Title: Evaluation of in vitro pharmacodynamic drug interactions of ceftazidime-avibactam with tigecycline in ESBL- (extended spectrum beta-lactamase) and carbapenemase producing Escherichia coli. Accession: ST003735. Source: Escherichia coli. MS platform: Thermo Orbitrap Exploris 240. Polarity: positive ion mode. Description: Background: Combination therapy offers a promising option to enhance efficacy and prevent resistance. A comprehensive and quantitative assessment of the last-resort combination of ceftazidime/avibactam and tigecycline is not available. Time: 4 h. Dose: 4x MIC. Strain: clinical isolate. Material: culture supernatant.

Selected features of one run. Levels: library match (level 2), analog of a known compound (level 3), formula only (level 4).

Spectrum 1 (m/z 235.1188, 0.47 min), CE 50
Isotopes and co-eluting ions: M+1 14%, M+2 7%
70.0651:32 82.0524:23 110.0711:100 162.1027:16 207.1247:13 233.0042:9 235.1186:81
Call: [M+H]+, C11H14N4O2, O=C1NC(Cc2cnc[nH]2)C(=O)N2CCCC12, Cyclo(his-pro) [level 2]. Class: Organic acids and derivatives > Carboxylic acids and derivatives.

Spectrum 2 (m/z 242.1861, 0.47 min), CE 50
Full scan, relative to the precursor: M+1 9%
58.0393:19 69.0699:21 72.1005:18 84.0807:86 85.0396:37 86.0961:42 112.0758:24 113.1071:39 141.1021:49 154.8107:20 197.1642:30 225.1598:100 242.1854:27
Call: Ion C12H24N3O2+, likely [M+H]+ of C12H23N3O2; structure open.
Ranked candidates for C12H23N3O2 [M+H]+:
- 3-(4-aminobutyl)-6-(2-methylpropyl)piperazine-2,5-dione, CC(C)CC1NC(=O)C(CCCCN)NC1=O 0.34
- 3-(4-aminobutyl)-6-[(2S)-butan-2-yl]piperazine-2,5-dione, CCC(C)C1NC(=O)C(CCCCN)NC1=O (in silico) 0.12
- none of these 0.54

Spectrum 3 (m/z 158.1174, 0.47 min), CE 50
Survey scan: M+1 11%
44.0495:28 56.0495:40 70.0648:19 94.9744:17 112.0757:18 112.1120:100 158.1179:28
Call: Peaks explained: 112.1120 C7H14N+, 112.0757 C6H10NO+, 70.0648 C4H8N+, 56.0495 C3H6N+, 44.0495 C2H6N+. Ion C8H16NO2+, likely [M+H]+ of C8H15NO2; structure open. Class: Carboxylic acids and derivatives.
Ranked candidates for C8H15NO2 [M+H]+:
- 2-(ethenylamino)-4-methylpentanoic acid, C=CNC(CC(C)C)C(=O)O 0.15
- 2-methyl-4-(2-methylpropyl)-1,3-oxazolidin-5-one, CC(C)CC1NC(C)OC1=O 0.09
- 2-(pentylideneamino)propanoic acid, CCCCC=NC(C)C(=O)O 0.06
- C=CNC(C(=O)O)C(C)CC (in silico) 0.05
- none of these 0.65

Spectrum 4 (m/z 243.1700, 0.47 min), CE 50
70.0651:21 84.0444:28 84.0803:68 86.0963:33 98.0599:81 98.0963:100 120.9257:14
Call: Fragments: 98.0963 C6H12N+, 98.0599 C5H8NO+, 86.0963 C5H12N+, 84.0803 C5H10N+, 84.0444 C4H6NO+, 70.0651 C4H8N+. The ion is C12H23N2O3+.

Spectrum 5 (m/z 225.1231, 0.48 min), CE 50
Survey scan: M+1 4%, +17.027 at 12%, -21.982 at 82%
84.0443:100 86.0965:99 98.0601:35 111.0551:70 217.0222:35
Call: The ion is C11H17N2O3+.

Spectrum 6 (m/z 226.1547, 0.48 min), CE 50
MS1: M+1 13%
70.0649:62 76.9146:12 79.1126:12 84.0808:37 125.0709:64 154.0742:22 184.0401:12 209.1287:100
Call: Ion C11H20N3O2+, likely [M+H]+ of C11H19N3O2; structure open. Class: Carboxylic acids and derivatives.
Ranked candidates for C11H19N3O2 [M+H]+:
- NCCCCC1NC(=O)C2CCCN2C1=O 0.30
- none of these 0.70

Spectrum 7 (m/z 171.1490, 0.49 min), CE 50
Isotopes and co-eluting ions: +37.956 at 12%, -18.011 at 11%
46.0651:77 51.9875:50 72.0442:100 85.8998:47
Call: Peaks explained: 72.0442 C3H6NO+, 46.0651 C2H8N+. Ion C9H19N2O+, likely [M+H]+ of C9H18N2O; structure open.

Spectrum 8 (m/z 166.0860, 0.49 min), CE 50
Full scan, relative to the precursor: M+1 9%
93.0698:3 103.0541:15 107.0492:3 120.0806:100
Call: Neutral losses: CH2O2 (formic acid (or H2O + CO)) to 120.0806. Characteristic ions: 120.0806 phenylalanine immonium. Level 2: Phenylalanine | C9H11NO2 | [M+H]+ | NC(Cc1ccccc1)C(=O)O

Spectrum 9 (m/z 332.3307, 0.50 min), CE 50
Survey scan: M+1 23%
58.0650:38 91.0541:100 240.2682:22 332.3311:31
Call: Benzyl-dimethyl-tetradecylammonium, CCCCCCCCCCCCCC[N+](C)(C)Cc1ccccc1 or a close isomer (C23H42N, [M]+). Class: Benzene and substituted derivatives.
Ranked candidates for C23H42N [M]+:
- Benzyl-dimethyl-tetradecylammonium, CCCCCCCCCCCCCC[N+](C)(C)Cc1ccccc1 0.97
- none of these 0.03

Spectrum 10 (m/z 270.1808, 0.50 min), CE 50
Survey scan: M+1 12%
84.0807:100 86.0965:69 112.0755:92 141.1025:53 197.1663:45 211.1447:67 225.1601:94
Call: The ion is C13H24N3O3+.

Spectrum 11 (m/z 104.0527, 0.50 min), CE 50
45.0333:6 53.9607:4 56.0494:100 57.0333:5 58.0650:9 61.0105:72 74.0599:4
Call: Ion C4H10NS+, likely [M+H]+ of C4H9NS; structure open.
Ranked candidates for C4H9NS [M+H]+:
- CSCCC=N (in silico) 0.17
- 1-(methylsulfanylmethyl)aziridine, CSCN1CC1 0.10
- N-(methylsulfanylmethyl)ethenamine, C=CNCSC 0.05
- none of these 0.68

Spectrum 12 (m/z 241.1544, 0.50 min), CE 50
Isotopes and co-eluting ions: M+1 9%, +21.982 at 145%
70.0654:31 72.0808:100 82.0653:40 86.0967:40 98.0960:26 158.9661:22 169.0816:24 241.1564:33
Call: The ion is C12H21N2O3+.

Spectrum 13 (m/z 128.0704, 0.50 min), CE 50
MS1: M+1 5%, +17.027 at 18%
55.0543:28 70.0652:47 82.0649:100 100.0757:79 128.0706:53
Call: Peaks explained: 100.0757 C5H10NO+, 82.0649 C5H8N+, 70.0652 C4H8N+, 55.0543 C4H7+. The ion is C6H10NO2+.
Ranked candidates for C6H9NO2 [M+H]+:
- 5,6,7,7a-tetrahydro-3H-pyrrolo[1,2-c][1,3]oxazol-1-one, O=C1OCN2CCCC12 0.21
- none of these 0.79

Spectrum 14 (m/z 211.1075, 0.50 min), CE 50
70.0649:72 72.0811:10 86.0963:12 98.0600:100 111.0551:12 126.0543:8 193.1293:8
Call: Fragment formulas: 98.0600 C5H8NO+, 86.0963 C5H12N+, 70.0649 C4H8N+. The ion is C10H15N2O3+.
Ranked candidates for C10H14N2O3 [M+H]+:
- Cyclic-Pro-hyp, O=C1C2CC(O)CN2C(=O)C2CCCN12 0.10
- none of these 0.90

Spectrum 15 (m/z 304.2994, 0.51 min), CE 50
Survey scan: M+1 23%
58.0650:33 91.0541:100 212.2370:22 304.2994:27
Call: Peaks explained: 212.2370 C14H30N+, 91.0541 C7H7+, 58.0650 C3H8N+. The ion is C21H38N+. Class: Benzene and substituted derivatives.

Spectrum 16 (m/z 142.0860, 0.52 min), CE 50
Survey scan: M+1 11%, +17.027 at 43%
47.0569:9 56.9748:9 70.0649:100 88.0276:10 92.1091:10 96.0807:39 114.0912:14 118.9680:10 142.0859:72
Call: The ion is C7H12NO2+.
Ranked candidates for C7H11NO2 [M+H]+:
- CC1OC(=O)C2CCCN12 0.14
- none of these 0.86

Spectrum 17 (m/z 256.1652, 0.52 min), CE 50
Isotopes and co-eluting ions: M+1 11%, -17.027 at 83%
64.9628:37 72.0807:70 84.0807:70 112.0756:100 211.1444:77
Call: Fragment formulas: 211.1444 C11H19N2O2+, 112.0756 C6H10NO+. Tentative composition C12H22N3O3+.

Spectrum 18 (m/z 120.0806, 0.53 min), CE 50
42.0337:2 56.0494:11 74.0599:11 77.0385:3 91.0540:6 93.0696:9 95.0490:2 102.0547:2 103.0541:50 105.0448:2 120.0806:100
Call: The ion is C8H10N+. Possibly formed in the source.
